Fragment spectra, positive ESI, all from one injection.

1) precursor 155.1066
dominant, >20% | 58.0656 67.0547 [C5H7+] 69.0703 [C5H9+] 81.0701 [C6H9+] 93.0700 [C7H9+] 95.0493 [C6H7O+] 95.0856 [C7H11+] 96.0445 97.0285 [C5H5O2+] 97.0648 [C6H9O+] 109.0649 [C7H9O+] 109.1013 [C8H13+] 110.0602 111.0442 [C6H7O2+] 111.0806 [C7H11O+] 112.0757 114.0551 132.9582 137.0597 138.0552 139.0754 [C8H11O2+] 155.1069 [precursor]
intermediate, 5-20% | 55.0548 [C4H7+] 98.0600 113.0599 [C6H9O2+] 113.0710 128.0708 137.0962 [C9H13O+]
Result: C9H15O2+; most likely C9H14O2 as [M+H]+. No structure assigned. (p = 0.94). RT 1.5 min.

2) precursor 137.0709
dominant, >20% | 79.0215 81.0701 [C6H9+] 95.0605 [C5H7N2+] 95.0856 110.0601 [C6H8NO+] 137.0710 [precursor]
intermediate, 5-20% | 67.0546 [C5H7+] 91.0543 93.0700 96.0444 [C5H6NO+] 96.0809 109.0762 [C6H9N2+] 110.0965 111.0555 [C5H7N2O+] 120.0445 [C7H6NO+] 120.0808
minor, <5% | 80.9482 82.0653 [C5H8N+] 82.8672 93.0448 [C5H5N2+] 95.0493 [C6H7O+] 96.0638 106.0887 109.0649 109.1012 113.9641 119.0854 121.0646
Result: Ion formula C7H9N2O+; adduct and structure open. (p = 1.00). RT 1.9 min.

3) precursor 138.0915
dominant, >20% | 79.0215 81.0701 [C6H9+] 95.0857 [C7H11+] 110.0602 [C6H8NO+] 138.0915 [precursor]
intermediate, 5-20% | 67.0546 [C5H7+] 79.0545 [C6H7+] 82.0654 [C5H8N+] 83.0494 [C5H7O+] 93.0700 [C7H9+] 94.0652 [C6H8N+] 95.0491 [C6H7O+] 95.0605 96.0445 [C5H6NO+] 96.0808 [C6H10N+] 97.0649 [C6H9O+] 97.0762 98.0601 [C5H8NO+] 98.9755 110.0966 [C7H12N+] 111.0554 111.0805 [C7H11O+] 116.9859 120.0445 120.0809 [C8H10N+] 121.0397 121.0648 [C8H9O+] 122.0601 [C7H8NO+]
Result: Ion formula C8H12NO+; adduct and structure open. (p = 0.94). RT 2.0 min.

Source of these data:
MS platform: Q Exactive
Study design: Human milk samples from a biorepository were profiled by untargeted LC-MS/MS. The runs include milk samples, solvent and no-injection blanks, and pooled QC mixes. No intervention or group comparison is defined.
Method: no injection blank
Run type: blank
